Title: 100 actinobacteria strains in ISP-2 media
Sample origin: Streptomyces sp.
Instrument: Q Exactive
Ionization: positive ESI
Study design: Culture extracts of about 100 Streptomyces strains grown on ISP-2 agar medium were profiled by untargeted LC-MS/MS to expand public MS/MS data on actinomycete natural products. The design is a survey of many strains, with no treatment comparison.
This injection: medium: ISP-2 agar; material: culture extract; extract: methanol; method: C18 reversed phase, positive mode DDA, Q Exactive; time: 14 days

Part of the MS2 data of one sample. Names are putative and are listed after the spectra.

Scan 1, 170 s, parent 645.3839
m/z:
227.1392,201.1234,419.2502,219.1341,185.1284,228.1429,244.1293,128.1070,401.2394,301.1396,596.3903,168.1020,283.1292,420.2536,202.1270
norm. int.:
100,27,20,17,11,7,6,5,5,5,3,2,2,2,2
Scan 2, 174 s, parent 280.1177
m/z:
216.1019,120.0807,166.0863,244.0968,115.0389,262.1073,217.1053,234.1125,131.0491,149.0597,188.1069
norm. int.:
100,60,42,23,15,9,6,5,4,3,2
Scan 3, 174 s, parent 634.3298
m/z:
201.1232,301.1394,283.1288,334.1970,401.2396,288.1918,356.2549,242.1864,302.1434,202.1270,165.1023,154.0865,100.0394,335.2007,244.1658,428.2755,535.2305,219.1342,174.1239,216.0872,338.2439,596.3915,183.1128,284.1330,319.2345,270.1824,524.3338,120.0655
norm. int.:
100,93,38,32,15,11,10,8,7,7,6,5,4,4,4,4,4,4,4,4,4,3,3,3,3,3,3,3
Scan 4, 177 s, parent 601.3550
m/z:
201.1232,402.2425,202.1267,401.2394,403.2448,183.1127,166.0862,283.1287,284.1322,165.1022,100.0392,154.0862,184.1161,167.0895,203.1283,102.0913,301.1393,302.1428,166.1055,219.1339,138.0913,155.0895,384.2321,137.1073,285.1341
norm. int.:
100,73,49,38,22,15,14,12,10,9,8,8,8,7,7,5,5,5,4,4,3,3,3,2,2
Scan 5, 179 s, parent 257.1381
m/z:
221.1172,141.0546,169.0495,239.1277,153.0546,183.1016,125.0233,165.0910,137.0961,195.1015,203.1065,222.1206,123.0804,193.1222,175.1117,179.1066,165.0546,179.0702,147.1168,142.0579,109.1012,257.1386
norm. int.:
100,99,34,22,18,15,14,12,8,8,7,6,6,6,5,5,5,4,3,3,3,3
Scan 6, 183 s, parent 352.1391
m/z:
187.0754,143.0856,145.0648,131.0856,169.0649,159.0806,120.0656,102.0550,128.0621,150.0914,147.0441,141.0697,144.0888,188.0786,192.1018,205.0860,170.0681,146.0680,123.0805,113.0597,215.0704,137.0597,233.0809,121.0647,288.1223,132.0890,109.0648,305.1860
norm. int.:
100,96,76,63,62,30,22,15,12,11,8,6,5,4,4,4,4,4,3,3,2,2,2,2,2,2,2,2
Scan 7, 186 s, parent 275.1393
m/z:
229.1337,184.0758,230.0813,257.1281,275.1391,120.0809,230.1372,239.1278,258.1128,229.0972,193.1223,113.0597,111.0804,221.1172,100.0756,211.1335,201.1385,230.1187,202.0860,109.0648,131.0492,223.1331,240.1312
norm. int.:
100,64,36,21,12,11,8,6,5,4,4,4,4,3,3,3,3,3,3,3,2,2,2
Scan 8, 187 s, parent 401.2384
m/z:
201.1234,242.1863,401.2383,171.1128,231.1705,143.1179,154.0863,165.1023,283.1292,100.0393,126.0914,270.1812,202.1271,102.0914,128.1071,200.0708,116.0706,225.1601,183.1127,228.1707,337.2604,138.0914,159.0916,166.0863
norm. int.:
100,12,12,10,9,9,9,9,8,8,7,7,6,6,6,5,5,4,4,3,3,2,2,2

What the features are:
1 (645.3839): C29H53N6O10+; most likely C29H52N6O10 as [M+H]+. No structure assigned. Likely class: Fatty Acyls.
Peak formulas, by exact mass: m/z 128.1070 C7H14NO+; m/z 185.1284 C9H17N2O2+; m/z 201.1234 C9H17N2O3+; m/z 219.1341 C9H19N2O4+; m/z 227.1392 C11H19N2O3+; m/z 244.1293 C10H18N3O4+; m/z 301.1396 C13H21N2O6+; m/z 419.2502 C18H35N4O7+
Chance of each structure for C29H52N6O10 [M+H]+: CC(=O)NCCCCCNC(=O)CCC(=O)N(O)CCCCCNC(=O)CCC(=O)N(O)CCCCCNC(=O)CCC(=O)O (in silico) 22%; CC(=O)N(O)CCCCCNC(=O)CCC(=O)N(O)CCCCCNC(=O)CCC(=O)N(O)CCCCCNC(=O)CCC=O 5%; none of these 73%
2 (280.1177): C14H18NO5+; most likely C14H17NO5 as [M+H]+. No structure assigned. Likely class: Carboxylic acids and derivatives.
Peak formulas, by exact mass: m/z 115.0389 C5H7O3+ loss of C9H11NO2; m/z 120.0807 C8H10N+ loss of C6H8O5; m/z 131.0491 C9H7O+ loss of C5H11NO4; m/z 166.0863 C9H12NO2+ loss of C5H6O3; m/z 216.1019 C13H14NO2+ loss of CH2O2 + H2O; m/z 234.1125 C13H16NO3+ loss of CH2O2; m/z 244.0968 C14H14NO3+ loss of 2 H2O; m/z 262.1073 C14H16NO4+ loss of H2O
Chance of each structure for C14H17NO5 [M+H]+: 5-[[(1S)-1-carboxy-2-phenylethyl]amino]-5-oxopentanoic acid, O=C(O)CCCC(=O)NC(Cc1ccccc1)C(=O)O 14%; CC(CC(=O)NC(Cc1ccccc1)C(=O)O)C(=O)O (in silico) 4%; CC(CC(=O)O)C(=O)NC(Cc1ccccc1)C(=O)O (in silico) 4%; none of these 78%
3 (634.3298): C27H48N5O12+; most likely C27H47N5O12 as [M+H]+. No structure assigned. Likely class: Fatty Acyls.
Peak formulas, by exact mass: m/z 100.0394 C4H6NO2+; m/z 154.0865 C8H12NO2+; m/z 165.1023 C9H13N2O+; m/z 201.1232 C9H17N2O3+; m/z 242.1864 C12H24N3O2+; m/z 283.1288 C13H19N2O5+; m/z 288.1918 C13H26N3O4+; m/z 301.1394 C13H21N2O6+; m/z 334.1970 C14H28N3O6+; m/z 356.2549 C18H34N3O4+
Chance of each structure for C27H47N5O12 [M+H]+: O=C(O)CCCCN(O)C(=O)CCC(=O)NCCCCCN(O)C(=O)CCC(=O)NCCCCCN(O)C(=O)CCC(=O)O (in silico) 18%; none of these 82%
4 (601.3550): C27H49N6O9+; most likely C27H48N6O9 as [M+H]+. No structure assigned.
Peak formulas, by exact mass: m/z 100.0392 C4H6NO2+; m/z 102.0913 C5H12NO+; m/z 154.0862 C8H12NO2+; m/z 165.1022 C9H13N2O+; m/z 166.0862 C9H12NO2+; m/z 183.1127 C9H15N2O2+; m/z 201.1232 C9H17N2O3+; m/z 283.1287 C13H19N2O5+; m/z 301.1393 C13H21N2O6+; m/z 401.2394 C18H33N4O6+
Chance of each structure for C27H48N6O9 [M+H]+: deferrioxamine E, O=C1CCC(O)=NCCCCCN(O)C(=O)CCC(O)=NCCCCCN(O)C(=O)CCC(O)=NCCCCCN1O 23%; none of these 77%
5 (257.1381): The ion is C13H21O5+.
Peak formulas, by exact mass: m/z 123.0804 C8H11O+ loss of C5H10O4; m/z 125.0233 C6H5O3+ loss of C7H16O2; m/z 137.0961 C9H13O+ loss of C4H8O4; m/z 141.0546 C7H9O3+ loss of C6H12O2; m/z 153.0546 C8H9O3+ loss of C5H12O2; m/z 165.0910 C10H13O2+ loss of C3H8O3; m/z 169.0495 C8H9O4+ loss of C5H12O; m/z 175.1117 C12H15O+ loss of CH6O4; m/z 179.1066 C11H15O2+ loss of C2H6O3; m/z 183.1016 C10H15O3+ loss of C3H6O2; m/z 193.1222 C12H17O2+ loss of CH2O2 + H2O; m/z 195.1015 C11H15O3+ loss of C2H6O2; m/z 203.1065 C13H15O2+ loss of 3 H2O; m/z 221.1172 C13H17O3+ loss of 2 H2O; m/z 239.1277 C13H19O4+ loss of H2O; m/z 257.1386 C13H21O5+ precursor
6 (352.1391): C17H22NO7+; most likely C17H21NO7 as [M+H]+. No structure assigned.
Peak formulas, by exact mass: m/z 102.0550 C4H8NO2+; m/z 120.0656 C4H10NO3+; m/z 128.0621 C10H8+•; m/z 131.0856 C10H11+; m/z 141.0697 C11H9+; m/z 143.0856 C11H11+; m/z 145.0648 C10H9O+; m/z 147.0441 C9H7O2+; m/z 150.0914 C9H12NO+; m/z 159.0806 C11H11O+ loss of C6H11NO6; m/z 169.0649 C12H9O+ loss of C5H13NO6; m/z 187.0754 C12H11O2+ loss of C5H11NO5; m/z 192.1018 C11H14NO2+ loss of C6H8O5; m/z 205.0860 C12H13O3+ loss of C5H9NO4
7 (275.1393): Level 4: C15H19N2O3+.
Peak formulas, by exact mass: m/z 113.0597 C6H9O2+ loss of C9H10N2O; m/z 120.0809 C8H10N+ loss of C7H9NO3; m/z 184.0758 C12H10NO+ loss of C3H9NO2; m/z 193.1223 C12H17O2+ loss of C3H2N2O; m/z 229.0972 C13H13N2O2+ loss of C2H6O; m/z 229.1337 C14H17N2O+ loss of CH2O2; m/z 230.0813 C13H12NO3+ loss of C2H7N; m/z 257.1281 C15H17N2O2+ loss of H2O; m/z 258.1128 C15H16NO3+ loss of NH3; m/z 275.1391 C15H19N2O3+ precursor
8 (401.2384): The ion is C18H33N4O6+. Likely class: Macrolactams.
Peak formulas, by exact mass: m/z 100.0393 C4H6NO2+; m/z 102.0914 C5H12NO+; m/z 116.0706 C5H10NO2+; m/z 126.0914 C7H12NO+; m/z 128.1071 C7H14NO+; m/z 143.1179 C7H15N2O+; m/z 154.0863 C8H12NO2+; m/z 165.1023 C9H13N2O+; m/z 171.1128 C8H15N2O2+; m/z 200.0708 C12H10NO2+; m/z 201.1234 C9H17N2O3+; m/z 225.1601 C12H21N2O2+ loss of C6H12N2O4; m/z 231.1705 C11H23N2O3+ loss of C7H10N2O3; m/z 242.1863 C12H24N3O2+ loss of C6H9NO4; m/z 270.1812 C13H24N3O3+ loss of C5H9NO3; m/z 283.1292 C13H19N2O5+ loss of C5H14N2O; m/z 401.2383 C18H33N4O6+ precursor
